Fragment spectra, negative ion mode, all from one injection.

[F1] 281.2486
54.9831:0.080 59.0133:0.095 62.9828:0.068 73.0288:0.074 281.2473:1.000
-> The ion is C18H33O2-. Confidence 0.93. RT = 851 s Energy setting: 35.
Assigned peaks: 59.0133: C2H3O2-; 73.0288: C3H5O2-; 281.2473: C18H33O2- (precursor)

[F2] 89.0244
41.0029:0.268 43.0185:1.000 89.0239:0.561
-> The ion is C3H5O3-. Possibly formed in the source. Confidence 1.00. RT = 852 s Energy setting: 35.
Assigned peaks: 41.0029: C2HO- (loss of CH4O2); 43.0185: C2H3O- (loss of CH2O2); 89.0239: C3H5O3- (precursor)

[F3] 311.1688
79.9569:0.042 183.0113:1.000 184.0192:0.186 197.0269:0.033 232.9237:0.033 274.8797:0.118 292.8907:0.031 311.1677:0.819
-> Likely formula C17H28O3S ([M-H]-, ion C17H27O3S-). Confidence 0.99. RT = 852 s Energy setting: 35.
Chance of each structure for C17H28O3S [M-H]-: 0.13 4-undecan-3-ylbenzenesulfonic acid, CCCCCCCCC(CC)c1ccc(S(=O)(=O)O)cc1; 0.11 4-undecan-6-ylbenzenesulfonic acid, CCCCCC(CCCCC)c1ccc(S(=O)(=O)O)cc1; 0.07 C11-LAS, CCCCCCC(CCCC)c1ccc(S(=O)(=O)O)cc1; 0.07 4-undecan-2-ylbenzenesulfonic acid, CCCCCCCCCC(C)c1ccc(S(=O)(=O)O)cc1; 0.62 something else
Assigned peaks: 183.0113: C8H7O3S-; 184.0192: C8H8O3S-•; 311.1677: C17H27O3S- (precursor)

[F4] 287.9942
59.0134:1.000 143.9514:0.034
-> Unassigned. RT = 853 s Energy setting: 35.

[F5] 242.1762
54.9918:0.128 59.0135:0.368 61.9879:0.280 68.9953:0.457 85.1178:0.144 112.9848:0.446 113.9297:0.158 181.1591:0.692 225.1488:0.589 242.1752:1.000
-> The ion is C13H24NO3-. Confidence 0.97. RT = 853 s Energy setting: 35.
Assigned peaks: 59.0135: C2H3O2-; 181.1591: C12H21O- (loss of CH3NO2); 225.1488: C13H21O3- (loss of NH3); 242.1752: C13H24NO3- (precursor)

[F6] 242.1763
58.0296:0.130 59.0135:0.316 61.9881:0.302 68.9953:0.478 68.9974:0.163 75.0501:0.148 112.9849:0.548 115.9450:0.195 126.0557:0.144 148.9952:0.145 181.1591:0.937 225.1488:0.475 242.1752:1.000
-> The ion is C13H24NO3-. Confidence 1.00. RT = 863 s Energy setting: 35.
Assigned peaks: 58.0296: C2H4NO-; 59.0135: C2H3O2-; 68.9974: C3HO2-; 126.0557: C6H8NO2-; 181.1591: C12H21O- (loss of CH3NO2); 225.1488: C13H21O3- (loss of NH3); 242.1752: C13H24NO3- (precursor)

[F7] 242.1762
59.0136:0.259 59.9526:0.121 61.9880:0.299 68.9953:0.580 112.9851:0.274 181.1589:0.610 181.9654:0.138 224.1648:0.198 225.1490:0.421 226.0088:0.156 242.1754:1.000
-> The ion is C13H24NO3-. Confidence 0.98. RT = 869 s Energy setting: 35.
Assigned peaks: 59.0136: C2H3O2-; 181.1589: C12H21O- (loss of CH3NO2); 224.1648: C13H22NO2- (loss of H2O); 225.1490: C13H21O3- (loss of NH3); 242.1754: C13H24NO3- (precursor)

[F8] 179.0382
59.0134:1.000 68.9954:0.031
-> Likely formula C6H12O4S ([M-H]-, ion C6H11O4S-). Confidence 0.91. RT = 865 s Energy setting: 35.
Assigned peaks: 59.0134: C2H3O2-

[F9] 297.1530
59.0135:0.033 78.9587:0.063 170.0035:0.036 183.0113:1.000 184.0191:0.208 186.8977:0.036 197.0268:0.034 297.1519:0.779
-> Likely formula C16H26O3S ([M-H]-, ion C16H25O3S-). Confidence 0.99. RT = 850 s Energy setting: 35.
Chance of each structure for C16H26O3S [M-H]-: 0.09 4-decan-3-ylbenzenesulfonic acid, CCCCCCCC(CC)c1ccc(S(=O)(=O)O)cc1; 0.07 4-decan-2-ylbenzenesulfonic acid, CCCCCCCCC(C)c1ccc(S(=O)(=O)O)cc1; 0.05 4-decylbenzenesulfonic acid, CCCCCCCCCCc1ccc(S(=O)(=O)O)cc1; 0.04 4-decan-5-ylbenzenesulfonic acid, CCCCCC(CCCC)c1ccc(S(=O)(=O)O)cc1; 0.04 C10-LAS, CCCCCCC(CCC)c1ccc(S(=O)(=O)O)cc1; 0.71 something else
Assigned peaks: 183.0113: C8H7O3S-; 184.0191: C8H8O3S-•; 297.1519: C16H25O3S- (precursor)

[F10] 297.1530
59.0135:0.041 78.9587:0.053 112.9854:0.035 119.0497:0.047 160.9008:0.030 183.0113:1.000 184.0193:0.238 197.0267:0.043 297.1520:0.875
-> Likely formula C16H26O3S ([M-H]-, ion C16H25O3S-). Confidence 0.98. RT = 869 s Energy setting: 35.
Chance of each structure for C16H26O3S [M-H]-: 0.09 4-decan-3-ylbenzenesulfonic acid, CCCCCCCC(CC)c1ccc(S(=O)(=O)O)cc1; 0.07 4-decan-2-ylbenzenesulfonic acid, CCCCCCCCC(C)c1ccc(S(=O)(=O)O)cc1; 0.05 4-decylbenzenesulfonic acid, CCCCCCCCCCc1ccc(S(=O)(=O)O)cc1; 0.04 4-decan-5-ylbenzenesulfonic acid, CCCCCC(CCCC)c1ccc(S(=O)(=O)O)cc1; 0.04 C10-LAS, CCCCCCC(CCC)c1ccc(S(=O)(=O)O)cc1; 0.71 something else
Assigned peaks: 59.0135: C2H3O2-; 119.0497: C8H7O-; 183.0113: C8H7O3S-; 184.0193: C8H8O3S-•; 197.0267: C9H9O3S-; 297.1520: C16H25O3S- (precursor)

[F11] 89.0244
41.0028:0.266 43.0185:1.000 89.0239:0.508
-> The ion is C3H5O3-. Possibly formed in the source. Confidence 1.00. RT = 861 s Energy setting: 35.
Assigned peaks: 41.0028: C2HO- (loss of CH4O2); 43.0185: C2H3O- (loss of CH2O2); 89.0239: C3H5O3- (precursor)

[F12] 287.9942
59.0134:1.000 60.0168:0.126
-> Unknown. RT = 873 s Energy setting: 35.

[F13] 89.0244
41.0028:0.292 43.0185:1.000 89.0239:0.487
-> The ion is C3H5O3-. Possibly formed in the source. Confidence 1.00. RT = 874 s Energy setting: 35.
Assigned peaks: 41.0028: C2HO- (loss of CH4O2); 43.0185: C2H3O- (loss of CH2O2); 89.0239: C3H5O3- (precursor)

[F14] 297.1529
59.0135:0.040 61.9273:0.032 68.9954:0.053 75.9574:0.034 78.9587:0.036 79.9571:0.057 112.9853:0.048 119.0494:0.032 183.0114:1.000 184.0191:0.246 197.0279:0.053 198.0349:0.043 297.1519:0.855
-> Likely formula C16H26O3S ([M-H]-, ion C16H25O3S-). Likely class: Benzene and substituted derivatives. Confidence 0.97. RT = 874 s Energy setting: 35.
Chance of each structure for C16H26O3S [M-H]-: 0.09 4-decan-3-ylbenzenesulfonic acid, CCCCCCCC(CC)c1ccc(S(=O)(=O)O)cc1; 0.07 4-decan-2-ylbenzenesulfonic acid, CCCCCCCCC(C)c1ccc(S(=O)(=O)O)cc1; 0.05 4-decylbenzenesulfonic acid, CCCCCCCCCCc1ccc(S(=O)(=O)O)cc1; 0.04 4-decan-5-ylbenzenesulfonic acid, CCCCCC(CCCC)c1ccc(S(=O)(=O)O)cc1; 0.04 C10-LAS, CCCCCCC(CCC)c1ccc(S(=O)(=O)O)cc1; 0.71 something else
Assigned peaks: 59.0135: C2H3O2-; 183.0114: C8H7O3S-; 184.0191: C8H8O3S-•; 297.1519: C16H25O3S- (precursor)

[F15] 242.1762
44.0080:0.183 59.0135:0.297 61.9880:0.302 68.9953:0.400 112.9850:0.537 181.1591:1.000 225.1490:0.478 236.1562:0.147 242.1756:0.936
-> The ion is C13H24NO3-. Confidence 0.98. RT = 874 s Energy setting: 35.
Assigned peaks: 59.0135: C2H3O2-; 181.1591: C12H21O- (loss of CH3NO2); 225.1490: C13H21O3- (loss of NH3); 242.1756: C13H24NO3- (precursor)

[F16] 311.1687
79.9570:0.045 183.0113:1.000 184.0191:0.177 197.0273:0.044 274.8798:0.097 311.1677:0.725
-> Likely formula C17H28O3S ([M-H]-, ion C17H27O3S-). Confidence 0.99. RT = 871 s Energy setting: 35.
Chance of each structure for C17H28O3S [M-H]-: 0.13 4-undecan-3-ylbenzenesulfonic acid, CCCCCCCCC(CC)c1ccc(S(=O)(=O)O)cc1; 0.11 4-undecan-6-ylbenzenesulfonic acid, CCCCCC(CCCCC)c1ccc(S(=O)(=O)O)cc1; 0.07 C11-LAS, CCCCCCC(CCCC)c1ccc(S(=O)(=O)O)cc1; 0.07 4-undecan-2-ylbenzenesulfonic acid, CCCCCCCCCC(C)c1ccc(S(=O)(=O)O)cc1; 0.62 something else
Assigned peaks: 183.0113: C8H7O3S-; 184.0191: C8H8O3S-•; 197.0273: C9H9O3S-; 311.1677: C17H27O3S- (precursor)

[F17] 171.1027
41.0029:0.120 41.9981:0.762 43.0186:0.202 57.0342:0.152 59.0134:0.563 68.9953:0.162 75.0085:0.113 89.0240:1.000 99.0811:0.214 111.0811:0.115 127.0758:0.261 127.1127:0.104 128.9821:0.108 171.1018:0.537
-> The ion is C9H15O3-. Confidence 1.00. RT = 863 s Energy setting: 35.
Assigned peaks: 41.0029: C2HO-; 43.0186: C2H3O-; 57.0342: C3H5O-; 59.0134: C2H3O2-; 75.0085: C2H3O3- (loss of C7H12); 89.0240: C3H5O3- (loss of C6H10); 99.0811: C6H11O- (loss of C3H4O2); 111.0811: C7H11O- (loss of C2H4O2); 127.0758: C7H11O2- (loss of C2H4O); 127.1127: C8H15O- (loss of CO2); 171.1018: C9H15O3- (precursor)

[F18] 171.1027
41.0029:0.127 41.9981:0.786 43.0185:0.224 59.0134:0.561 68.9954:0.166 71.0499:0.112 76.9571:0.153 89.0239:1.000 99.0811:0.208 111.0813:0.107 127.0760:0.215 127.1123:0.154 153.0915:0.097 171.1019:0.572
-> The ion is C9H15O3-. Confidence 1.00. RT = 850 s Energy setting: 35.
Assigned peaks: 41.0029: C2HO-; 43.0185: C2H3O-; 59.0134: C2H3O2-; 71.0499: C4H7O-; 89.0239: C3H5O3- (loss of C6H10); 99.0811: C6H11O- (loss of C3H4O2); 111.0813: C7H11O- (loss of C2H4O2); 127.0760: C7H11O2- (loss of C2H4O); 127.1123: C8H15O- (loss of CO2); 153.0915: C9H13O2- (loss of H2O); 171.1019: C9H15O3- (precursor)

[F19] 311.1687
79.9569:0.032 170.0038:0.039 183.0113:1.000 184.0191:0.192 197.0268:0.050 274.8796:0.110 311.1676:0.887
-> Likely formula C17H28O3S ([M-H]-, ion C17H27O3S-). Confidence 0.99. RT = 861 s Energy setting: 35.
Chance of each structure for C17H28O3S [M-H]-: 0.13 4-undecan-3-ylbenzenesulfonic acid, CCCCCCCCC(CC)c1ccc(S(=O)(=O)O)cc1; 0.11 4-undecan-6-ylbenzenesulfonic acid, CCCCCC(CCCCC)c1ccc(S(=O)(=O)O)cc1; 0.07 C11-LAS, CCCCCCC(CCCC)c1ccc(S(=O)(=O)O)cc1; 0.07 4-undecan-2-ylbenzenesulfonic acid, CCCCCCCCCC(C)c1ccc(S(=O)(=O)O)cc1; 0.62 something else
Assigned peaks: 183.0113: C8H7O3S-; 184.0191: C8H8O3S-•; 197.0268: C9H9O3S-; 311.1676: C17H27O3S- (precursor)

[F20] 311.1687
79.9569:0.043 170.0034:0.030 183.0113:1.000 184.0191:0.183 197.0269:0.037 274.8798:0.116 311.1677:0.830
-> Likely formula C17H28O3S ([M-H]-, ion C17H27O3S-). Confidence 0.98. RT = 866 s Energy setting: 35.
Chance of each structure for C17H28O3S [M-H]-: 0.13 4-undecan-3-ylbenzenesulfonic acid, CCCCCCCCC(CC)c1ccc(S(=O)(=O)O)cc1; 0.11 4-undecan-6-ylbenzenesulfonic acid, CCCCCC(CCCCC)c1ccc(S(=O)(=O)O)cc1; 0.07 C11-LAS, CCCCCCC(CCCC)c1ccc(S(=O)(=O)O)cc1; 0.07 4-undecan-2-ylbenzenesulfonic acid, CCCCCCCCCC(C)c1ccc(S(=O)(=O)O)cc1; 0.62 something else
Assigned peaks: 183.0113: C8H7O3S-; 184.0191: C8H8O3S-•; 311.1677: C17H27O3S- (precursor)

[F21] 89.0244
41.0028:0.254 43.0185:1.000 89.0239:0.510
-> The ion is C3H5O3-. Confidence 1.00. RT = 870 s Energy setting: 35.
Assigned peaks: 41.0028: C2HO- (loss of CH4O2); 43.0185: C2H3O- (loss of CH2O2); 89.0239: C3H5O3- (precursor)

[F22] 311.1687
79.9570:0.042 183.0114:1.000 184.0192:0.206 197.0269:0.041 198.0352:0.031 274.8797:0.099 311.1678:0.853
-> Likely formula C17H28O3S ([M-H]-, ion C17H27O3S-). Likely class: Benzene and substituted derivatives. Confidence 0.99. RT = 875 s Energy setting: 35.
Chance of each structure for C17H28O3S [M-H]-: 0.13 4-undecan-3-ylbenzenesulfonic acid, CCCCCCCCC(CC)c1ccc(S(=O)(=O)O)cc1; 0.11 4-undecan-6-ylbenzenesulfonic acid, CCCCCC(CCCCC)c1ccc(S(=O)(=O)O)cc1; 0.07 C11-LAS, CCCCCCC(CCCC)c1ccc(S(=O)(=O)O)cc1; 0.07 4-undecan-2-ylbenzenesulfonic acid, CCCCCCCCCC(C)c1ccc(S(=O)(=O)O)cc1; 0.62 something else
Assigned peaks: 183.0114: C8H7O3S-; 184.0192: C8H8O3S-•; 197.0269: C9H9O3S-; 311.1678: C17H27O3S- (precursor)

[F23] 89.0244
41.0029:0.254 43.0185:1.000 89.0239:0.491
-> The ion is C3H5O3-. Possibly formed in the source. Confidence 1.00. RT = 865 s Energy setting: 35.
Assigned peaks: 41.0029: C2HO- (loss of CH4O2); 43.0185: C2H3O- (loss of CH2O2); 89.0239: C3H5O3- (precursor)

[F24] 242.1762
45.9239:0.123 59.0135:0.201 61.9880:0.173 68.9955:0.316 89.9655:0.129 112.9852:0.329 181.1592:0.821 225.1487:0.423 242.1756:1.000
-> The ion is C13H24NO3-. Confidence 1.00. RT = 859 s Energy setting: 35.
Assigned peaks: 59.0135: C2H3O2-; 181.1592: C12H21O- (loss of CH3NO2); 225.1487: C13H21O3- (loss of NH3); 242.1756: C13H24NO3- (precursor)

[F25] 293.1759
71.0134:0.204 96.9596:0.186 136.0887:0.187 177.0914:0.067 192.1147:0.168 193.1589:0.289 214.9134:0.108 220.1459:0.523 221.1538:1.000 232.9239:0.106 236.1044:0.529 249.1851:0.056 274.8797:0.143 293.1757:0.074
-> The ion is C17H25O4-. Likely class: Prenol lipids. Confidence 1.00. RT = 862 s Energy setting: 35.
Assigned peaks: 71.0134: C3H3O2-; 136.0887: C9H12O-•; 177.0914: C11H13O2-; 192.1147: C12H16O2-•; 193.1589: C13H21O-; 220.1459: C14H20O2-•; 221.1538: C14H21O2- (loss of C3H4O2); 236.1044: C13H16O4-•; 249.1851: C16H25O2- (loss of CO2); 293.1757: C17H25O4- (precursor)

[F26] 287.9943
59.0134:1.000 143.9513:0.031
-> Unknown. RT = 860 s Energy setting: 35.

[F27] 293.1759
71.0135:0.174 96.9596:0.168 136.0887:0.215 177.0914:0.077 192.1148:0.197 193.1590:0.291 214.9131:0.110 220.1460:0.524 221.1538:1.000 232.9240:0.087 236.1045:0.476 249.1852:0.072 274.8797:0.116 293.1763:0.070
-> The ion is C17H25O4-. Confidence 1.00. RT = 866 s Energy setting: 35.
Assigned peaks: 71.0135: C3H3O2-; 136.0887: C9H12O-•; 177.0914: C11H13O2-; 192.1148: C12H16O2-•; 193.1590: C13H21O-; 220.1460: C14H20O2-•; 221.1538: C14H21O2- (loss of C3H4O2); 236.1045: C13H16O4-•; 249.1852: C16H25O2- (loss of CO2); 293.1763: C17H25O4- (precursor)

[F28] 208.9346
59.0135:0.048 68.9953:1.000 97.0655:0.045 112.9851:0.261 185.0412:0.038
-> Not annotated. RT = 849 s Energy setting: 35.

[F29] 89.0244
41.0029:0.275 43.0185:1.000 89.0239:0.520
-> The ion is C3H5O3-. Confidence 1.00. RT = 857 s Energy setting: 35.
Assigned peaks: 41.0029: C2HO- (loss of CH4O2); 43.0185: C2H3O- (loss of CH2O2); 89.0239: C3H5O3- (precursor)

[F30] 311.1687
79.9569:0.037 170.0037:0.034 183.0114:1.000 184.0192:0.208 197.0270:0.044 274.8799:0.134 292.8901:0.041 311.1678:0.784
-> Likely formula C17H28O3S ([M-H]-, ion C17H27O3S-). Confidence 0.98. RT = 857 s Energy setting: 35.
Chance of each structure for C17H28O3S [M-H]-: 0.13 4-undecan-3-ylbenzenesulfonic acid, CCCCCCCCC(CC)c1ccc(S(=O)(=O)O)cc1; 0.11 4-undecan-6-ylbenzenesulfonic acid, CCCCCC(CCCCC)c1ccc(S(=O)(=O)O)cc1; 0.07 C11-LAS, CCCCCCC(CCCC)c1ccc(S(=O)(=O)O)cc1; 0.07 4-undecan-2-ylbenzenesulfonic acid, CCCCCCCCCC(C)c1ccc(S(=O)(=O)O)cc1; 0.62 something else
Assigned peaks: 183.0114: C8H7O3S-; 184.0192: C8H8O3S-•; 197.0270: C9H9O3S-; 311.1678: C17H27O3S- (precursor)

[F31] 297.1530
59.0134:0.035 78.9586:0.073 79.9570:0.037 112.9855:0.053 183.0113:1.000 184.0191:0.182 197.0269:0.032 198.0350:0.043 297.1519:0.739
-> Likely formula C16H26O3S ([M-H]-, ion C16H25O3S-). Confidence 0.98. RT = 860 s Energy setting: 35.
Chance of each structure for C16H26O3S [M-H]-: 0.09 4-decan-3-ylbenzenesulfonic acid, CCCCCCCC(CC)c1ccc(S(=O)(=O)O)cc1; 0.07 4-decan-2-ylbenzenesulfonic acid, CCCCCCCCC(C)c1ccc(S(=O)(=O)O)cc1; 0.05 4-decylbenzenesulfonic acid, CCCCCCCCCCc1ccc(S(=O)(=O)O)cc1; 0.04 4-decan-5-ylbenzenesulfonic acid, CCCCCC(CCCC)c1ccc(S(=O)(=O)O)cc1; 0.04 C10-LAS, CCCCCCC(CCC)c1ccc(S(=O)(=O)O)cc1; 0.71 something else
Assigned peaks: 183.0113: C8H7O3S-; 184.0191: C8H8O3S-•; 297.1519: C16H25O3S- (precursor)

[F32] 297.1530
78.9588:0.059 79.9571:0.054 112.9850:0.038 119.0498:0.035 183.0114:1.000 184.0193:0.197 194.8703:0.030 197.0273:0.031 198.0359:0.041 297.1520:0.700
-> Likely formula C16H26O3S ([M-H]-, ion C16H25O3S-). Confidence 0.98. RT = 865 s Energy setting: 35.
Chance of each structure for C16H26O3S [M-H]-: 0.09 4-decan-3-ylbenzenesulfonic acid, CCCCCCCC(CC)c1ccc(S(=O)(=O)O)cc1; 0.07 4-decan-2-ylbenzenesulfonic acid, CCCCCCCCC(C)c1ccc(S(=O)(=O)O)cc1; 0.05 4-decylbenzenesulfonic acid, CCCCCCCCCCc1ccc(S(=O)(=O)O)cc1; 0.04 4-decan-5-ylbenzenesulfonic acid, CCCCCC(CCCC)c1ccc(S(=O)(=O)O)cc1; 0.04 C10-LAS, CCCCCCC(CCC)c1ccc(S(=O)(=O)O)cc1; 0.71 something else
Assigned peaks: 183.0114: C8H7O3S-; 184.0193: C8H8O3S-•; 297.1520: C16H25O3S- (precursor)

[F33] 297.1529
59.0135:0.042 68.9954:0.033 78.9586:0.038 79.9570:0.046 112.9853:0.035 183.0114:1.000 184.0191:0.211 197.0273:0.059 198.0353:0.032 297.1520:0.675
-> Likely formula C16H26O3S ([M-H]-, ion C16H25O3S-). Confidence 0.98. RT = 855 s Energy setting: 35.
Chance of each structure for C16H26O3S [M-H]-: 0.09 4-decan-3-ylbenzenesulfonic acid, CCCCCCCC(CC)c1ccc(S(=O)(=O)O)cc1; 0.07 4-decan-2-ylbenzenesulfonic acid, CCCCCCCCC(C)c1ccc(S(=O)(=O)O)cc1; 0.05 4-decylbenzenesulfonic acid, CCCCCCCCCCc1ccc(S(=O)(=O)O)cc1; 0.04 4-decan-5-ylbenzenesulfonic acid, CCCCCC(CCCC)c1ccc(S(=O)(=O)O)cc1; 0.04 C10-LAS, CCCCCCC(CCC)c1ccc(S(=O)(=O)O)cc1; 0.71 something else
Assigned peaks: 59.0135: C2H3O2-; 183.0114: C8H7O3S-; 184.0191: C8H8O3S-•; 197.0273: C9H9O3S-; 297.1520: C16H25O3S- (precursor)

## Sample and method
Sample origin: Homo sapiens
MS platform: Thermo Orbitrap Fusion Lumos Tribrid
Sample: treatment: CD19 CAR T cell therapy; method: HILIC negative; material: bone marrow serum; time: day 28 after CAR T infusion; clinical group: leukemia, long-term responder to CD19 CAR T therapy; sample source: Bone marrow serum
Data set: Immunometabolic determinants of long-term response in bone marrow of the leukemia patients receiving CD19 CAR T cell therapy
